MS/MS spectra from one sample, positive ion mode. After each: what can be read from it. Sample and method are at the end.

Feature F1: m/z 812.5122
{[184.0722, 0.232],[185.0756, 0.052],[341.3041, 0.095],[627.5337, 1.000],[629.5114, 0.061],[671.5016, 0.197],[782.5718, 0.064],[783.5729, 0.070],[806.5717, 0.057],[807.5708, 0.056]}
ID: Unassigned. Observed at 358 s.

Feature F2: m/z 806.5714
{[86.0971, 0.015] C5H12N+,[124.9992, 0.036] C2H6O4P+,[184.0724, 0.378] C5H15NO4P+,[184.8624, 0.021],[184.9587, 0.032],[185.0647, 0.030],[185.1664, 0.026],[520.3383, 0.026] C26H51NO7P+,[803.9856, 0.099],[806.5630, 1.000] C46H81NO8P+ (precursor)}
ID: Lipid: PC 38:6 (C46H80NO8P, [M+H]+). Sum composition; the individual chains are not resolved. Observed at 355 s.

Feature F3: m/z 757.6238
{[184.0729, 0.409] C5H15NO4P+,[609.5229, 0.277],[739.6125, 0.010],[744.5898, 0.030],[750.5430, 0.204],[757.6227, 1.000] C43H86N2O6P+ (precursor)}
ID: Lipid: SM 38:2;O2 (C43H85N2O6P, [M+H]+). Only the total of carbons and double bonds is known. Observed at 402 s.

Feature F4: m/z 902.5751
{[339.2891, 0.041] C21H39O3+,[625.5183, 1.000],[858.5691, 0.033],[885.5490, 0.149] C47H82O13P+ loss of NH3,[902.5753, 0.140] C47H85NO13P+ (precursor)}
ID: Likely formula C47H81O13P ([M+NH4]+, ion C47H85NO13P+). Class: Glycerophospholipids. Estimated probability 1.00. Observed at 320 s.

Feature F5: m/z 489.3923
{[131.0844, 0.060] C10H11+,[137.0952, 0.043] C9H13O+,[149.0947, 0.055] C10H13O+,[165.0903, 0.062] C10H13O2+,[177.0904, 0.239] C11H13O2+,[191.1416, 0.054] C13H19O+,[233.1535, 0.045] C15H21O2+,[401.3785, 0.042] C28H49O+ loss of C3H4O3,[429.3719, 0.809] C29H49O2+ loss of C2H4O2,[489.3925, 1.000] C31H53O4+ (precursor)}
ID: The ion is C31H53O4+. Estimated probability 0.98. Observed at 357 s.

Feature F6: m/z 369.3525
{[119.0828, 0.055],[133.0988, 0.056],[135.1163, 0.078] C10H15+,[147.1161, 0.156] C11H15+,[149.1312, 0.039] C11H17+,[161.1310, 0.129] C12H17+,[175.1470, 0.062] C13H19+,[201.1619, 0.039] C15H21+,[243.2077, 0.038],[369.3506, 1.000] C27H45+ (precursor)}
ID: The ion is C27H45+. Class: Steroids and steroid derivatives. Estimated probability 1.00. Observed at 366 s.

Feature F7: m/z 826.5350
{[184.0733, 0.055],[621.4877, 0.012],[643.4694, 0.127],[767.4623, 0.140] C43H69NaO8P+ loss of C3H9N,[804.5522, 0.052],[808.5838, 0.064],[823.8893, 0.006],[826.5363, 1.000] C46H78NNaO8P+ (precursor)}
ID: Likely formula C46H78NO8P ([M+Na]+, ion C46H78NNaO8P+). Estimated probability 0.97. Observed at 337 s.

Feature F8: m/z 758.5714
{[86.0970, 0.023] C5H12N+,[124.9993, 0.054] C2H6O4P+,[184.0726, 0.527] C5H15NO4P+,[184.8618, 0.032],[184.9584, 0.040],[185.0638, 0.046],[185.1663, 0.035],[496.3388, 0.046] C24H51NO7P+,[756.1422, 0.126],[758.5637, 1.000] C42H81NO8P+ (precursor)}
ID: Fragments are those of a phosphatidylcholine. Mass fits PC 34:2, C42H80NO8P, as [M+H]+. Only the total of carbons and double bonds is known. Observed at 376 s.

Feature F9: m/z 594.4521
{[104.1065, 0.021] C5H14NO+,[184.0725, 0.151] C5H15NO4P+,[397.3818, 0.062] C29H49+,[454.1273, 0.007],[510.1871, 0.025],[566.2479, 0.037],[566.4525, 0.101] C30H65NO6P+ loss of CO,[576.4379, 0.063] C31H63NO6P+ loss of H2O,[592.5463, 0.007],[594.4491, 1.000] C31H65NO7P+ (precursor)}
ID: lysophosphatidylcholine; LPC 23:0; C31H64NO7P; [M+H]+. Observed at 285 s.

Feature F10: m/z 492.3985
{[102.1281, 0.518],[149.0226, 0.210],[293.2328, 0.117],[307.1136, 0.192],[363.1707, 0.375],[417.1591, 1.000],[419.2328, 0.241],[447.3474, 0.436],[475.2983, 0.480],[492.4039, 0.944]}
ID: Not annotated. Observed at 324 s.

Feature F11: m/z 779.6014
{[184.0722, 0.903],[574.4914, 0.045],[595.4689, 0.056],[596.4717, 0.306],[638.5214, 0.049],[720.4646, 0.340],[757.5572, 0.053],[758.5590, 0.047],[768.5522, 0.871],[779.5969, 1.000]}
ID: No confident match or formula. Observed at 359 s.

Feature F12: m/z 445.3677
{[139.0738, 0.131] C8H11O2+,[163.1470, 0.030] C12H19+,[165.0896, 0.033] C10H13O2+,[193.0839, 0.035] C11H13O3+,[289.2867, 0.103] C21H37+,[307.2986, 0.136] C21H39O+,[413.2653, 0.031],[417.3702, 0.053] C28H49O2+ loss of CO,[427.3540, 0.068] C29H47O2+ loss of H2O,[445.3668, 1.000] C29H49O3+ (precursor)}
ID: The ion is C29H49O3+. Estimated probability 0.98. Observed at 305 s.

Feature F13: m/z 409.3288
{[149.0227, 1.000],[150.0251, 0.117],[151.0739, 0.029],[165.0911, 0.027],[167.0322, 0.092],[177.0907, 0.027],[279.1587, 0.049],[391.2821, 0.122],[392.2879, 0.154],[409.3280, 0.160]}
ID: Unassigned. Observed at 300 s.

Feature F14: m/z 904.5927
{[341.3048, 0.064] C21H41O3+,[627.5321, 1.000] C41H71O4+,[887.5640, 0.186] C47H84O13P+ loss of NH3,[904.5893, 0.154] C47H87NO13P+ (precursor)}
ID: Likely formula C47H83O13P ([M+NH4]+, ion C47H87NO13P+). Class: Glycerophospholipids. Estimated probability 0.99. Observed at 356 s.

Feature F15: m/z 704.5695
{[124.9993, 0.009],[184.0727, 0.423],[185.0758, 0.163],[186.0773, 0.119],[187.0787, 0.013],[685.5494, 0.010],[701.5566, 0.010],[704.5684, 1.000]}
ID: Not annotated. Observed at 320 s.

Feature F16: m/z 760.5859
{[86.0969, 0.018] C5H12N+,[124.9993, 0.042] C2H6O4P+,[184.0720, 0.385] C5H15NO4P+,[184.8572, 0.042],[184.9579, 0.030],[185.0633, 0.037],[185.1662, 0.026],[496.3381, 0.040] C24H51NO7P+,[758.1496, 0.108],[760.5770, 1.000] C42H83NO8P+ (precursor)}
ID: phosphatidylcholine; PC 34:1; C42H82NO8P; [M+H]+. Observed at 403 s.

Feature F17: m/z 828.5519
{[146.9805, 0.005],[184.0722, 0.010],[623.5010, 0.011],[645.4844, 0.141],[769.4775, 0.138] C43H71NaO8P+ loss of C3H9N,[818.5684, 0.026],[825.9003, 0.007],[828.5507, 1.000] C46H80NNaO8P+ (precursor)}
ID: Likely formula C46H80NO8P ([M+Na]+, ion C46H80NNaO8P+). Class: Glycerophospholipids. Estimated probability 0.92. Observed at 361 s.

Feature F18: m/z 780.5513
{[184.0726, 0.175] C5H15NO4P+,[593.4525, 0.031] C32H66O7P+,[717.4453, 0.021],[774.5580, 0.014],[776.5183, 0.116],[780.5513, 1.000] C44H79NO8P+ (precursor)}
ID: [M+H]+ of PC 36:5, C44H78NO8P (rule-based lipid annotation). Only the total of carbons and double bonds is known. Observed at 334 s.

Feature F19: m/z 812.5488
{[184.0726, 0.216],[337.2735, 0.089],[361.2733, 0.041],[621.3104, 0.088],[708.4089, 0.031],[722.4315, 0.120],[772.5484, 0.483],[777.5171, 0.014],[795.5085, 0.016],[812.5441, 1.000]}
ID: Not annotated. Observed at 283 s.

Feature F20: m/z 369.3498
{[119.0854, 0.040] C9H11+,[135.1155, 0.070] C10H15+,[147.1158, 0.121] C11H15+,[149.1323, 0.059] C11H17+,[161.1312, 0.129] C12H17+,[189.1628, 0.054] C14H21+,[243.2083, 0.046] C18H27+,[273.2545, 0.037] C20H33+ loss of C7H12,[287.2693, 0.046],[369.3512, 1.000] C27H45+ (precursor)}
ID: The ion is C27H45+. Class: Steroids and steroid derivatives. Estimated probability 1.00. Observed at 290 s.

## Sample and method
Source: Mus musculus
Time: 10 months
Treatment: maternal control diet plus BPA
Material: plasma
Dataset: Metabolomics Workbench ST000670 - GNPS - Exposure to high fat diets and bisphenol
